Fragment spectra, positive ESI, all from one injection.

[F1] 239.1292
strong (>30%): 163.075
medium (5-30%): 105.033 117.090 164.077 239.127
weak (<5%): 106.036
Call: Ion C13H19O4+, likely [M+H]+ of C13H18O4; structure open. Likely class: Benzene and substituted derivatives. Retention 4.1 min.
Fragment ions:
239.127 = precursor
163.075 = C10H11O2+ loss of C3H8O2
117.090 = C6H13O2+ loss of C7H6O2
105.033 = C7H5O+ loss of C6H14O3
Possible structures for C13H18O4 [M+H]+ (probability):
1-(2-hydroxypropoxy)propan-2-yl benzoate, CC(O)COCC(C)OC(=O)c1ccccc1 (30%)
3-(3-hydroxypropoxy)propyl benzoate, O=C(OCCCOCCCO)c1ccccc1 (12%)
2-(2-hydroxypropoxy)propyl benzoate, CC(O)COC(C)COC(=O)c1ccccc1 (6%)
1-(1-hydroxypropan-2-yloxy)propan-2-yl benzoate, CC(CO)OCC(C)OC(=O)c1ccccc1 (6%)
2-(1-hydroxypropan-2-yloxy)propyl benzoate, CC(CO)OC(C)COC(=O)c1ccccc1 (3%)
something else (43%)

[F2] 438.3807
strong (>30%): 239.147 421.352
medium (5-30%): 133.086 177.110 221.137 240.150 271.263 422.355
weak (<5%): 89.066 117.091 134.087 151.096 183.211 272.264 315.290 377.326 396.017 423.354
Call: Ion C23H52NO6+, likely [M+NH4]+ of C23H48O6; structure open. Likely class: Organooxygen compounds. Retention 7.0 min.
Fragment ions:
421.352 = C23H49O6+ loss of NH3
239.147 = C10H23O6+ loss of C13H29N
183.211 = C13H27+
151.096 = C6H15O4+
Possible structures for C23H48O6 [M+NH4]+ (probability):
2-[2-[2-[2-(2-tridecoxyethoxy)ethoxy]ethoxy]ethoxy]ethanol, CCCCCCCCCCCCCOCCOCCOCCOCCOCCO (37%)
CCCCCCCCCCC(C)COCCOCCOCCOCCOCCO (in silico) (3%)
something else (60%)

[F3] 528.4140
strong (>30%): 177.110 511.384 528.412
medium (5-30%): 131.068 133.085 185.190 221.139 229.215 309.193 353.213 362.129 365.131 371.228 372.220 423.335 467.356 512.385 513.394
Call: Ion C26H58NO9+, likely [M+NH4]+ of C26H54O9; structure open. Retention 5.9 min.
Fragment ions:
528.412 = precursor
511.384 = C26H55O9+ loss of NH3
467.356 = C24H51O8+ loss of C2H7NO
372.220 = C15H34NO9+ loss of C11H24
371.228 = C16H35O9+ loss of C10H23N
229.215 = C14H29O2+
185.190 = C12H25O+
177.110 = C8H17O4+
133.085 = C6H13O3+
131.068 = C6H11O3+
Possible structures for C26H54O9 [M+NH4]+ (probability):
CCCCCCCCCCOCCOCCOCCOCCOCCOCCOCCOCCO (48%)
CC(C)CCCCCCCOCCOCCOCCOCCOCCOCCOCCOCCO (5%)
CCCCCC(CCC)COCCOCCOCCOCCOCCOCCOCCOCCO (4%)
something else (43%)

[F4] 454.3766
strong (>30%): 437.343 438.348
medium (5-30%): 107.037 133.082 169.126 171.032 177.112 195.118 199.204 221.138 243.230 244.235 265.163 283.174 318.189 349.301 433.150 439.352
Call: Ion C23H52NO7+, likely [M+NH4]+ of C23H48O7; structure open. Retention 6.3 min.
Fragment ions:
437.343 = C23H49O7+ loss of NH3
283.174 = C12H27O7+ loss of C11H25N
243.230 = C15H31O2+
221.138 = C10H21O5+
199.204 = C13H27O+
177.112 = C8H17O4+
Possible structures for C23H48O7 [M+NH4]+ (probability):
CCCCCCCCCCCOCCOCCOCCOCCOCCOCCO (50%)
something else (50%)

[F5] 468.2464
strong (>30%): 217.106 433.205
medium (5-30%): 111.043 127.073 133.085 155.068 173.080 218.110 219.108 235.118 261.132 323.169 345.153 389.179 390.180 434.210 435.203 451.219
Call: Ion C20H38NO11+, likely [M+NH4]+ of C20H34O11; structure open. Retention 3.4 min.
Fragment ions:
451.219 = C20H35O11+ loss of NH3
433.205 = C20H33O10+ loss of H2O + NH3
389.179 = C18H29O9+ loss of C2H9NO2
323.169 = C14H27O8+ loss of C6H11NO3
261.132 = C12H21O6+
235.118 = C10H19O6+
217.106 = C10H17O5+
173.080 = C8H13O4+
155.068 = C8H11O3+
133.085 = C6H13O3+
127.073 = C7H11O2+
111.043 = C6H7O2+
Possible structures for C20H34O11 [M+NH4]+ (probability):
O=C(O)CCCCC(=O)OCCOCCOCCOCCOC(=O)CCCCC(=O)O (7%)
O=C(CCCCC(=O)OCCOCCOC(=O)CCCCC(=O)OCCO)OCCO (in silico) (5%)
something else (88%)

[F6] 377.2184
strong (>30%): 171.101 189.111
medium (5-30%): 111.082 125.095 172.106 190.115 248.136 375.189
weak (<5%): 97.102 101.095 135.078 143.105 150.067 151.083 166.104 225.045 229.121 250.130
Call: The ion is C18H33O8+. Retention 3.1 min.
Fragment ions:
189.111 = C9H17O4+ loss of C9H16O4
171.101 = C9H15O3+
125.095 = C8H13O+
111.082 = C7H11O+
97.102 = C7H13+

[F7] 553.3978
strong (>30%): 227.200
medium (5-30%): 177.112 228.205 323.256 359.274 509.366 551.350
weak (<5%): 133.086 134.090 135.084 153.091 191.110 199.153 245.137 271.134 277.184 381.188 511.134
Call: Ion C28H57O10+, likely [M+H]+ of C28H56O10; structure open. Retention 6.3 min.
Fragment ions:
509.366 = C26H53O9+ loss of C2H4O
359.274 = C20H39O5+ loss of C8H18O5
245.137 = C12H21O5+
227.200 = C14H27O2+
177.112 = C8H17O4+
Possible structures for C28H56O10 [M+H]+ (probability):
CCCCCCCCCCCC(=O)OCCOCCOCCOCCOCCOCCOCCOCCO (46%)
something else (54%)

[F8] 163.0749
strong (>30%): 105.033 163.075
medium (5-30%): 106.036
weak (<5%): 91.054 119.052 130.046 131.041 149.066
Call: The ion is C10H11O2+. Retention 4.0 min.
Fragment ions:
163.075 = precursor
105.033 = C7H5O+ loss of C3H6O
Possible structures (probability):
Allyl benzoate, C=CCOC(=O)c1ccccc1 as [M+H]+ (22%)
Benzoylacetone, CC(=O)CC(=O)c1ccccc1 as [M+H]+ (11%)
3-hydroxypropyl benzoate, O=C(OCCCO)c1ccccc1 as [M+H-H2O]+ (6%)
something else (61%)

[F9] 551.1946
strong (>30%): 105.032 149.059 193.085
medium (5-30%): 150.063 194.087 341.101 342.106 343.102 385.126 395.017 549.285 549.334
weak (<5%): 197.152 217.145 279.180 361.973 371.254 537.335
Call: Ion C30H31O10+, likely [M+H]+ of C30H30O10; structure open. Likely class: Benzene and substituted derivatives. Retention 6.0 min.
Fragment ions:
385.126 = C21H21O7+ loss of C9H10O3
343.102 = C15H19O9+
341.101 = C19H17O6+
197.152 = C12H21O2+
193.085 = C11H13O3+
149.059 = C9H9O2+
105.032 = C7H5O+
Possible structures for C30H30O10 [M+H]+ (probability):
O=C(OCCOCCOC(=O)c1ccccc1C(=O)OCCOCCOC(=O)c1ccccc1)c1ccccc1 (in silico) (22%)
something else (78%)

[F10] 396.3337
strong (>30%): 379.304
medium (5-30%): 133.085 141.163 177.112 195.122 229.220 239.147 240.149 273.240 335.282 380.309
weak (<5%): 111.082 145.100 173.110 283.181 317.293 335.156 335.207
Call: Ion C20H46NO6+, likely [M+NH4]+ of C20H42O6; structure open. Likely class: Organooxygen compounds. Retention 5.9 min.
Fragment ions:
379.304 = C20H43O6+ loss of NH3
239.147 = C10H23O6+ loss of C10H23N
195.122 = C8H19O5+
177.112 = C8H17O4+
145.100 = C11H13+
141.163 = C10H21+
133.085 = C6H13O3+
Possible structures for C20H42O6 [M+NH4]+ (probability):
2-[2-[2-[2-(2-decoxyethoxy)ethoxy]ethoxy]ethoxy]ethanol, CCCCCCCCCCOCCOCCOCCOCCOCCO (35%)
CC(C)CCCCCCCOCCOCCOCCOCCOCCO (11%)
CCCCCCC(C)CCOCCOCCOCCOCCOCCO (5%)
CCCCC(C)CCCCOCCOCCOCCOCCOCCO (5%)
CCCCCCCC(C)COCCOCCOCCOCCOCCO (5%)
something else (39%)

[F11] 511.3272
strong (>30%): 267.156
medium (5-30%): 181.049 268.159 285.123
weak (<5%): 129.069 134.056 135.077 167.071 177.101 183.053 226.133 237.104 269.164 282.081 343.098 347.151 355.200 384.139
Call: The ion is C26H48NaO8+. Retention 3.0 min.
Fragment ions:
181.049 = C9H9O4+

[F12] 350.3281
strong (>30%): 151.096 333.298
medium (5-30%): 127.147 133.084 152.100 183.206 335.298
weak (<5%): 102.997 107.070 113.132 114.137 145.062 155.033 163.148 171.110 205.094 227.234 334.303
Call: Ion C19H44NO4+, likely [M+NH4]+ of C19H40O4; structure open. Retention 6.8 min.
Fragment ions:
333.298 = C19H41O4+ loss of NH3
151.096 = C6H15O4+ loss of C13H29N
127.147 = C9H19+
Possible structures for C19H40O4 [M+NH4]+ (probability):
2-[2-(2-tridecoxyethoxy)ethoxy]ethanol, CCCCCCCCCCCCCOCCOCCOCCO (22%)
2-[2-[2-(11-methyldodecoxy)ethoxy]ethoxy]ethanol, CC(C)CCCCCCCCCCOCCOCCOCCO (7%)
2-[2-(2-tridecan-2-yloxyethoxy)ethoxy]ethanol, CCCCCCCCCCCC(C)OCCOCCOCCO (5%)
something else (66%)

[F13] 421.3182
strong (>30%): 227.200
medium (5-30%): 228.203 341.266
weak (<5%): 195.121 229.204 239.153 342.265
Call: Ion C22H45O7+, likely [M+H]+ of C22H44O7; structure open. Retention 6.3 min.
Fragment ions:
341.266 = C20H37O4+ loss of C2H8O3
227.200 = C14H27O2+ loss of C8H18O5
Possible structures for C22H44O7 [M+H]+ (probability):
CCCCCCCCCCCC(=O)OCCOCCOCCOCCOCCO (50%)
something else (50%)

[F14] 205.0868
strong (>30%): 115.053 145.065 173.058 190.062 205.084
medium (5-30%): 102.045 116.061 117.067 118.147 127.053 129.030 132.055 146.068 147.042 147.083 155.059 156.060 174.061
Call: The ion is C12H13O3+. Retention 3.0 min.
Fragment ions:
205.084 = precursor
173.058 = C11H9O2+ loss of CH4O
147.042 = C9H7O2+ loss of C3H6O
145.065 = C10H9O+ loss of C2H4O2
127.053 = C10H7+ loss of C2H6O3
115.053 = C9H7+ loss of C3H6O3

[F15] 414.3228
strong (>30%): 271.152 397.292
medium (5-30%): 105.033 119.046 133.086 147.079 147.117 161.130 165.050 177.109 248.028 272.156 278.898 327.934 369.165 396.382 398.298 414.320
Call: Ion C23H44NO5+, likely [M+NH4]+ of C23H40O5; structure open. Retention 6.5 min.
Fragment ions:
414.320 = precursor
397.292 = C23H41O5+ loss of NH3
271.152 = C14H23O5+ loss of C9H21N
161.130 = C12H17+
147.117 = C11H15+
147.079 = C10H11O+
105.033 = C7H5O+
Possible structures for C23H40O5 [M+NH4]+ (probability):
CCCCCCC(C)(C)c1ccc(OCCOCCOCCOCCO)cc1 (49%)
nonoxynol 4, CCCCCCCCCc1ccc(OCCOCCOCCOCCO)cc1 (11%)
something else (40%)

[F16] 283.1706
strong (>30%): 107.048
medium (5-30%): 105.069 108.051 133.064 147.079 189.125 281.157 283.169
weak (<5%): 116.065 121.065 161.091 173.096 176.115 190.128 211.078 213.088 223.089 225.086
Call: The ion is C19H23O2+. Retention 3.6 min.
Fragment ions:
283.169 = precursor
189.125 = C13H17O+ loss of C6H6O
147.079 = C10H11O+ loss of C9H12O
133.064 = C9H9O+ loss of C10H14O
121.065 = C8H9O+ loss of C11H14O
107.048 = C7H7O+ loss of C12H16O
105.069 = C8H9+ loss of C11H14O2
Possible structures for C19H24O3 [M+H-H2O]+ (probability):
Centrolobol, Oc1ccc(CCCCC(O)CCc2ccc(O)cc2)cc1 (10%)
something else (90%)

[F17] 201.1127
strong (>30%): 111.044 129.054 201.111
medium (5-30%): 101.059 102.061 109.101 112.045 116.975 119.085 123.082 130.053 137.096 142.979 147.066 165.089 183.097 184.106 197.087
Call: The ion is C10H17O4+. Retention 3.4 min.
Fragment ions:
201.111 = precursor
165.089 = C10H13O2+ loss of 2 H2O
147.066 = C6H11O4+ loss of C4H6
137.096 = C9H13O+ loss of CH2O2 + H2O
129.054 = C6H9O3+ loss of C4H8O
119.085 = C9H11+ loss of CH6O4
111.044 = C6H7O2+ loss of C4H10O2
109.101 = C8H13+ loss of C2H4O4
101.059 = C5H9O2+ loss of C5H8O2
Possible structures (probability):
1,6-dioxacyclododecane-7,12-dione, O=C1CCCCC(=O)OCCCCO1 as [M+H]+ (38%)
2-methyl-1,5-dioxacycloundecane-6,11-dione, CC1CCOC(=O)CCCCC(=O)O1 as [M+H]+ (7%)
6-(2-hydroxybutoxy)-6-oxohexanoic acid, CCC(O)COC(=O)CCCCC(=O)O as [M+H-H2O]+ (6%)
3-methyl-1,5-dioxacycloundecane-6,11-dione, CC1COC(=O)CCCCC(=O)OC1 as [M+H]+ (5%)
2,3-dimethyl-1,4-dioxecane-5,10-dione, CC1OC(=O)CCCCC(=O)OC1C as [M+H]+ (4%)
something else (40%)

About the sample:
Species: Homo sapiens
Mass spectrometer: maXis
Material: skin swab
Dataset: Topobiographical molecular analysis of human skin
